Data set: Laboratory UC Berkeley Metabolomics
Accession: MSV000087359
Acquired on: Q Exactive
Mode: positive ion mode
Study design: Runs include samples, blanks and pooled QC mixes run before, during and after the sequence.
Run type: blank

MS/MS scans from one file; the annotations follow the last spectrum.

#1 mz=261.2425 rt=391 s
57.0704 958 C4H9+
58.0737 52
59.0496 332 C3H7O+
69.0702 94 C5H9+
71.0858 1000 C5H11+
72.0891 71
81.0699 41 C6H9+
83.0857 207 C6H11+
85.1013 868 C6H13+
86.1047 71
89.0598 48
97.1011 33
99.1169 42 C7H15+
103.0755 168 C5H11O2+
109.1013 34
116.0531 62
165.0547 269
172.1157 87
179.1070 131
207.0951 59
221.1174 524
222.1214 47
#2 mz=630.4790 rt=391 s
57.0704 11
73.0652 16
87.0441 82 C4H7O2+
89.0598 1000 C4H9O2+
90.0631 40
131.0706 19
133.0862 526 C6H13O3+
134.0897 41
177.1125 126 C8H17O4+
178.1155 19
221.1385 22
459.2805 45 C20H43O11+
#3 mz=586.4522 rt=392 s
57.0704 10
73.0651 15
87.0441 54 C4H7O2+
89.0597 1000 C4H9O2+
90.0631 31
131.0705 18
133.0862 563 C6H13O3+
134.0895 32
175.0965 11
177.1124 143 C8H17O4+
178.1157 15
221.1385 27
283.1746 10
315.1905 12
327.2015 13
371.2282 19
415.2541 83 C18H39O10+
416.2575 24
#4 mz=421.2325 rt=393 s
57.0340 17
57.0704 32
71.0858 41
89.0598 14
109.1013 35
120.9664 9
127.1120 66
133.0861 10
141.0888 27 C6H14NaO2+
146.9820 532 C2H5NaO4P+
147.9852 12
149.0235 239
167.0340 43
195.1232 10
203.0449 76 C6H13NaO4P+
211.2060 19
221.0550 145 C6H15NaO5P+
222.0588 11
239.1488 10
321.1437 352 C12H27NaO6P+
322.1470 41
421.2325 1000 C18H39NaO7P+ (precursor)
#5 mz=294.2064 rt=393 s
57.0704 259 C4H9+
58.0737 15
71.0858 15
81.0700 16
90.9766 69
95.0856 18
109.1013 12
158.9640 27
161.0961 368 C11H13O+
162.0993 50
163.0753 11
165.0547 181 C9H9O3+
166.0580 19
175.1119 92 C12H15O+
179.1069 79 C11H15O2+
180.1103 11
203.1071 412
204.1103 64
221.1172 1000 C13H17O3+ (C4H11N lost)
222.1206 161
277.1799 25
277.2161 14
#6 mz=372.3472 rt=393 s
55.0547 308 C4H7+
57.0704 486 C4H9+
67.0546 314 C5H7+
69.0702 922 C5H9+
71.0858 318 C5H11+
81.0700 683 C6H9+
83.0857 914 C6H11+
90.9766 328
95.0855 843 C7H11+
97.1012 1000 C7H13+
109.1013 924 C8H13+
111.1170 516 C8H15+
121.1015 256 C9H13+
123.1170 397 C9H15+
125.1328 216 C9H17+
137.1328 240 C10H17+
149.1326 252 C11H17+
151.1483 333 C11H19+
301.2890 235 C22H37+ (H9NO3 lost)
319.2995 470 C22H39O+ (2 H2O + NH3 lost)
336.3260 208 C22H42NO+ (2 H2O lost)
354.3366 211 C22H44NO2+ (H2O lost)
#7 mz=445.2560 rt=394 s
55.0547 70 C4H7+
57.0704 235 C4H9+
71.0858 45 C5H11+
83.0857 108 C6H11+
89.0598 89
98.9843 49
101.0962 121 C6H13O+
109.1014 43 C8H13+
121.0650 61 C8H9O+
133.0864 57
143.0105 48 C7H4NaO2+
185.1151 191 C8H18NaO3+
189.0161 133 C8H6NaO4+
199.0734 299 C11H12NaO2+
200.0769 59
299.1619 199 C17H24NaO3+
300.1644 44
301.1410 126 C16H22NaO4+
315.1797 60 C16H27O6+
333.1310 167 C16H22NaO6+
399.2509 89 C23H36NaO4+ (CH2O2 lost)
445.2561 1000 C24H38NaO6+ (precursor)
#8 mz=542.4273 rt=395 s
57.0704 16
73.0651 16
87.0442 61 C4H7O2+
89.0598 1000 C4H9O2+
90.0631 53
91.8876 12
91.8900 16
105.0700 78 C8H9+
109.1014 12
117.0913 12
131.0707 24
133.0862 610 C6H13O3+
134.0896 53
177.1124 186 C8H17O4+
178.1162 11
221.1386 13
239.1492 10
283.1757 36
327.2020 29
371.2278 145 C16H35O9+
372.2313 29
#9 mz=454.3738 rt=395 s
57.0704 26
71.0858 29
85.1013 18
87.0441 20
89.0597 1000 C4H9O2+
90.0631 46
105.0699 11
107.0704 10
133.0862 556 C6H13O3+
134.0895 35
149.0234 16
151.0965 13
177.1124 129 C8H17O4+
178.1155 14
195.1231 32
239.1488 33
283.1751 404 C12H27O7+
284.1784 58
#10 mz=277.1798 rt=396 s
57.0704 409 C4H9+
59.0496 133 C3H7O+
69.0702 59 C5H9+
71.0858 248 C5H11+
81.0700 59 C6H9+
83.0857 48 C6H11+
85.1013 232 C6H13+
89.0597 55
93.0700 43 C7H9+
95.0491 51 C6H7O+
95.0856 72 C7H11+
103.0755 101 C5H11O2+
107.0704 53 C4H11O3+
109.1013 58 C8H13+
121.1014 66 C9H13+
123.1170 42 C9H15+
149.0235 165 C8H5O3+
179.1069 122 C11H15O2+ (C6H10O lost)
235.1692 1000 C15H23O2+ (C2H2O lost)
236.1727 201
249.0546 78
277.1798 920 C17H25O3+ (precursor)
#11 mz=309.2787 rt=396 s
55.0547 46 C4H7+
57.0704 68 C4H9+
67.0546 88 C5H7+
69.0702 168 C5H9+
81.0700 166 C6H9+
83.0856 137 C6H11+
85.0649 110 C5H9O+
93.0700 39
95.0856 347 C7H11+
97.1012 61 C7H13+
107.0857 105 C8H11+
109.1014 1000 C8H13+
110.1047 89
121.1014 97 C9H13+
123.1170 232 C9H15+
127.1120 49 C8H15O+
135.1171 71 C10H15+
137.1329 100 C10H17+
149.1327 207 C11H17+
151.1483 183 C11H19+
163.1481 76 C12H19+
177.1640 74 C13H21+
#12 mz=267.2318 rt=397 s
57.0704 595 C4H9+
69.0702 349 C5H9+
71.0494 289 C4H7O+
71.0858 403 C5H11+
81.0700 451 C6H9+
83.0857 308 C6H11+
85.0649 683 C5H9O+
85.1013 558 C6H13+
95.0856 804 C7H11+
98.9842 445
107.0857 415 C8H11+
109.1014 1000 C8H13+
113.0963 452 C7H13O+
121.1014 404 C9H13+
123.0807 863 C8H11O+
123.1171 533 C9H15+
133.1016 292 C10H13+
135.1171 406 C10H15+
137.0965 341 C9H13O+
151.1119 466 C10H15O+
165.1276 303 C11H17O+
251.2006 694 C16H27O2+ (CH4 lost)
#13 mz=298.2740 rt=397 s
55.0548 265 C4H7+
57.0704 680 C4H9+
67.0546 328 C5H7+
69.0702 894 C5H9+
71.0858 328 C5H11+
81.0701 822 C6H9+
83.0857 998 C6H11+
85.1013 569 C6H13+
95.0856 997 C7H11+
97.1013 1000 C7H13+
107.0856 252 C8H11+
109.1014 722 C8H13+
111.1170 483 C8H15+
113.0962 470 C7H13O+
121.1014 294 C9H13+
123.1171 509 C9H15+
133.1015 254 C10H13+
135.1172 323 C10H15+
147.1171 247 C11H15+
245.2264 319 C18H29+ (2 H2O + NH3 lost)
263.2369 291 C18H31O+ (H2O + NH3 lost)
298.2740 385 C18H36NO2+ (precursor)
#14 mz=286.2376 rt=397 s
57.0704 247 C4H9+
67.0545 148 C5H7+
69.0702 241 C5H9+
71.0858 344 C5H11+
79.0544 179 C6H7+
81.0701 491 C6H9+
85.1013 174 C6H13+
95.0856 451 C7H11+
97.0648 168 C6H9O+
107.0857 116 C8H11+
109.1013 156 C8H13+
121.1014 197 C9H13+
123.1170 176 C9H15+
135.1171 188 C10H15+
137.1329 120 C10H17+
155.1432 378 C10H19O+
205.1953 249 C15H25+ (CH7NO3 lost)
223.2057 372 C15H27O+ (CH5NO2 lost)
251.2006 979 C16H27O2+ (H2O + NH3 lost)
252.2040 166
269.2112 1000 C16H29O3+ (NH3 lost)
270.2147 251
#15 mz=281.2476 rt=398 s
57.0704 777 C4H9+
67.0546 309 C5H7+
69.0702 708 C5H9+
71.0494 371 C4H7O+
71.0858 357 C5H11+
81.0700 756 C6H9+
83.0857 602 C6H11+
93.0700 336 C7H9+
95.0492 423 C6H7O+
95.0856 864 C7H11+
97.1013 506 C7H13+
99.0442 1000 C5H7O2+
107.0857 350 C8H11+
109.1013 688 C8H13+
114.9615 782
121.1014 468 C9H13+
123.1171 355 C9H15+
135.1172 289 C10H15+
149.1327 372 C11H17+
171.0240 307
265.2166 338 C17H29O2+ (CH4 lost)
281.2476 464 C18H33O2+ (precursor)
#16 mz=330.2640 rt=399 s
57.0704 159 C4H9+
67.0546 1000 C5H7+
69.0702 111 C5H9+
81.0700 327 C6H9+
83.0856 187 C6H11+
85.0649 445 C5H9O+
95.0492 253 C6H7O+
95.0856 722 C7H11+
96.0889 63
97.1013 99 C7H13+
98.9842 111
109.1013 354 C8H13+
113.0598 861 C6H9O2+
121.1015 94 C9H13+
123.1170 169 C9H15+
131.0707 406 C6H11O3+
141.0915 107 C8H13O2+
149.0598 93 C9H9O2+
159.1015 152 C8H15O3+
197.1904 125 C13H25O+
295.2272 62 C18H31O3+ (H2O + NH3 lost)
313.2375 86 C18H33O4+ (NH3 lost)
#17 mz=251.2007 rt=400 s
57.0340 177 C3H5O+
57.0704 477 C4H9+
69.0702 250 C5H9+
81.0701 349 C6H9+
83.0857 186 C6H11+
85.1013 468 C6H13+
91.0543 150 C7H7+
93.0699 169 C7H9+
95.0856 520 C7H11+
107.0856 203 C8H11+
109.1014 359 C8H13+
113.0962 295 C7H13O+
121.1014 303 C9H13+
123.0807 1000 C8H11O+
123.1171 251 C9H15+
135.1171 187 C10H15+
153.0912 182 C9H13O2+ (C7H14 lost)
184.8893 292
191.1799 531 C14H23+ (C2H4O2 lost)
209.1539 160 C13H21O2+ (C3H6 lost)
233.1903 190 C16H25O+ (H2O lost)
251.2007 382 C16H27O2+ (precursor)
#18 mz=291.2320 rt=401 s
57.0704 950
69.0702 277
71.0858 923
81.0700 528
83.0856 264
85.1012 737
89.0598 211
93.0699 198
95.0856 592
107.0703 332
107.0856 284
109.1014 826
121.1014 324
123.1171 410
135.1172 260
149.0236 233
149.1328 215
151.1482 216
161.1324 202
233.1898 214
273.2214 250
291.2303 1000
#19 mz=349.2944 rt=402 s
57.0704 1000 C4H9+
59.0496 179 C3H7O+
69.0702 158 C5H9+
71.0858 918 C5H11+
81.0700 159 C6H9+
83.0857 112 C6H11+
85.0649 522 C5H9O+
85.1013 789 C6H13+
89.0597 971
95.0856 127 C7H11+
97.1013 76 C7H13+
107.0704 89 C4H11O3+
109.1013 140 C8H13+
121.1014 96 C9H13+
123.0807 84 C8H11O+
123.1171 80 C9H15+
133.0862 347
149.0234 180
151.0966 373 C6H15O4+
195.1233 131 C8H19O5+
209.1392 112 C9H21O5+
291.2300 93
#20 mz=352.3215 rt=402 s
57.0704 709 C4H9+
67.0546 516 C5H7+
69.0702 624 C5H9+
71.0859 345 C5H11+
81.0701 885 C6H9+
83.0857 554 C6H11+
87.0442 246 C4H7O2+
95.0856 937 C7H11+
97.1012 529 C7H13+
109.1014 758 C8H13+
111.1171 284 C8H15+
121.1015 359 C9H13+
123.0808 289 C8H11O+
123.1170 485 C9H15+
135.1171 221 C10H15+
142.9389 296
149.0235 375
161.1326 204 C12H17+
237.1121 226
311.1262 533
335.2944 1000 C22H39O2+ (NH3 lost)
336.2989 225
#21 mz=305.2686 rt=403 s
57.0704 927 C4H9+
58.0737 46
59.0496 403 C3H7O+
69.0702 79
71.0858 1000 C5H11+
72.0892 57
81.0701 23
83.0857 50 C6H11+
85.1013 602 C6H13+
86.1047 39
89.0598 782
90.0631 36
90.9767 268
97.1013 47 C7H13+
99.1169 37 C7H15+
103.0754 36
107.0704 493 C4H11O3+
108.0737 32
117.0912 34
133.0862 45
151.0966 114 C6H15O4+
165.1123 89
#22 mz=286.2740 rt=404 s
69.0702 500 C5H9+
81.0700 169 C6H9+
83.0857 268 C6H11+
85.0649 116 C5H9O+
95.0856 338 C7H11+
97.1013 170 C7H13+
107.0857 130 C8H11+
109.1014 1000 C8H13+
111.1170 229 C8H15+
121.1014 162 C9H13+
123.1171 713 C9H15+
127.1120 297 C8H15O+
135.1171 174 C10H15+
137.1329 475 C10H17+
149.1326 253 C11H17+
151.1483 120 C11H19+
163.1481 214
177.1640 131
191.1798 239 C14H23+ (C3H13NO2 lost)
233.2265 283 C17H29+ (2 H2O + NH3 lost)
269.2476 587 C17H33O2+ (NH3 lost)
270.2510 131
#23 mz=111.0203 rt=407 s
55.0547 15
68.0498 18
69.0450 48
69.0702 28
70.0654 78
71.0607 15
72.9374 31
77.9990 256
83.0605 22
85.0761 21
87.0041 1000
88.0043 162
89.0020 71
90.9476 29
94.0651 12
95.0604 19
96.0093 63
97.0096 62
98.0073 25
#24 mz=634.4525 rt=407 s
57.0704 198 C4H9+ from *CCCC
71.0858 375 C5H11+ from *CCCCC
85.1012 191 C6H13+ from *CCCCCC
87.0441 203 C4H7O2+
89.0597 1000 C4H9O2+ from *CCOCCO
90.9765 68
121.0650 261 C8H9O+
123.0805 30
131.0707 58 C6H11O3+
133.0862 549 C6H13O3+ from *CCOCCOCCO
134.0895 50
135.0808 59 C9H11O+
147.0807 92 C10H11O+
149.0963 72 C10H13O+
158.9639 55
163.1119 38 C11H15O+
165.0913 95 C10H13O2+
177.1121 82 C8H17O4+ from *CCOCCOCCOCCO
226.9515 55
247.2058 159 C17H27O+ from *CCOc1ccc(CCCCCCCCC)cc1
291.2318 176 C19H31O2+ from *CCOCCOc1ccc(CCCCCCCCC)cc1
292.2356 37
#25 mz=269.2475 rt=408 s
57.0340 172 C3H5O+
57.0704 192 C4H9+
69.0702 1000 C5H9+
81.0700 202 C6H9+
83.0856 313 C6H11+
95.0856 465 C7H11+
97.1012 283 C7H13+
107.0857 191 C8H11+
109.1013 883 C8H13+
111.1170 246 C8H15+
121.1014 274 C9H13+
123.1170 709 C9H15+
127.1120 349 C8H15O+
135.1171 220 C10H15+
137.1328 260 C10H17+
149.1326 433
151.1483 201 C11H19+
163.1481 236
165.1639 209 C12H21+
191.1798 229 C14H23+ (C3H10O2 lost)
233.2264 211 C17H29+ (2 H2O lost)
269.2474 189 C17H33O2+ (precursor)

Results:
1 (261.2425): Ion C15H33O3+, likely [M+H]+ of C15H32O3; structure open.
2 (630.4790): Ion C31H68NO11+, likely [M+NH4]+ of C31H64O11; structure open. Class: Organooxygen compounds.
Possible structures for C31H64O11 [M+NH4]+ (probability): 25% CCCCCCCCCCCOCCOCCOCCOCCOCCOCCOCCOCCOCCOCCO; 10% CCCCCC(CCCCC)OCCOCCOCCOCCOCCOCCOCCOCCOCCOCCO; 3% CCCCCCCCCC(C)OCCOCCOCCOCCOCCOCCOCCOCCOCCOCCO (in silico); 62% other
3 (586.4522): Ion C29H64NO10+, likely [M+NH4]+ of C29H60O10; structure open. Class: Organooxygen compounds.
Possible structures for C29H60O10 [M+NH4]+ (probability): 17% CCCCCCCCCCCOCCOCCOCCOCCOCCOCCOCCOCCOCCO; 5% CCCCCCCCCC(C)OCCOCCOCCOCCOCCOCCOCCOCCOCCO (in silico); 78% other
4 (421.2325): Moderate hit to Tri(butoxyethyl)phosphate, CCCCOCCOP(=O)(OCCOCCCC)OCCOCCCC; C18H39O7P as [M+Na]+. The formula is firmer than the structure. (Organic acids and derivatives / Organic phosphoric acids and derivatives)
5 (294.2064): Ion formula C17H28NO3+; adduct and structure open.
6 (372.3472): Ion formula C22H46NO3+; adduct and structure open.
7 (445.2560): Ion C24H38NaO6+, likely [M+Na]+ of C24H38O6; structure open. Class: Benzene and substituted derivatives.
8 (542.4273): Ion C27H60NO9+, likely [M+NH4]+ of C27H56O9; structure open. Class: Organooxygen compounds.
Possible structures for C27H56O9 [M+NH4]+ (probability): 18% CCCCCCCCCCCOCCOCCOCCOCCOCCOCCOCCOCCO; 10% CCCCCCCCCC(C)OCCOCCOCCOCCOCCOCCOCCOCCO (in silico); 4% CCCCCCCCC(CC)OCCOCCOCCOCCOCCOCCOCCOCCO (in silico); 68% other
9 (454.3738): Ion C23H52NO7+, likely [M+NH4]+ of C23H48O7; structure open. Class: Organooxygen compounds.
Possible structures for C23H48O7 [M+NH4]+ (probability): 13% CCCCCCCCCCCOCCOCCOCCOCCOCCOCCO; 11% CCCCCCCCCC(C)OCCOCCOCCOCCOCCOCCO (in silico); 3% CCCCCCC(CCCC)OCCOCCOCCOCCOCCOCCO; 3% CCCCCCCCC(CC)OCCOCCOCCOCCOCCOCCO (in silico); 70% other
10 (277.1798): Ion formula C17H25O3+; adduct and structure open. Possibly formed in the source.
11 (309.2787): Ion formula C20H37O2+; adduct and structure open.
12 (267.2318): Ion C17H31O2+, likely [M+H]+ of C17H30O2; structure open.
13 (298.2740): Ion formula C18H36NO2+; adduct and structure open.
14 (286.2376): Ion C16H32NO3+, likely [M+NH4]+ of C16H28O3; structure open.
15 (281.2476): Ion formula C18H33O2+; adduct and structure open.
16 (330.2640): Ion formula C18H36NO4+; adduct and structure open.
17 (251.2007): Ion formula C16H27O2+; adduct and structure open. Co-elutes with 12, which gives this ion as a fragment: possibly formed in the source.
18 (291.2320): No confident match or formula.
19 (349.2944): Ion C19H41O5+, likely [M+H]+ of C19H40O5; structure open. Class: Organooxygen compounds.
Possible structures for C19H40O5 [M+H]+ (probability): 6% 2-[2-[2-(2-undecoxyethoxy)ethoxy]ethoxy]ethanol, CCCCCCCCCCCOCCOCCOCCOCCO; 4% CCCCCCCCCCOCC(C)OCCOCCOCCO (in silico); 90% other
20 (352.3215): Ion formula C22H42NO2+; adduct and structure open. Class: Fatty Acyls.
21 (305.2686): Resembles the [M+H]+ spectrum of Triethylene Glycol Monododecyl Ether (CCCCCCCCCCCCOCCOCCOCCO, m/z 319.2843); the precursor differs by -CH2. (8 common, 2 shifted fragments) Likely C17H36O4, observed as [M+H]+. The link is tentative.
22 (286.2740): Ion C17H36NO2+, likely [M+NH4]+ of C17H32O2; structure open.
23 (111.0203): No confident match or formula.
24 (634.4525): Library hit: Nonoxynol-9; C33H60O10; [M+NH4]+; CCCCCCCCCc1ccc(OCCOCCOCCOCCOCCOCCOCCOCCOCCO)cc1. Belongs to Benzenoids > Phenol ethers.
25 (269.2475): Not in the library, but it fragments like FA 16:1 offset by +14.0157 = +CH2. 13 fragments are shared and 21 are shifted. Likely C17H32O2, observed as [M+H]+. Most simply one more CH2 (methylated form or homolog), position undetermined. The link is tentative. May be an in-source fragment of 22.
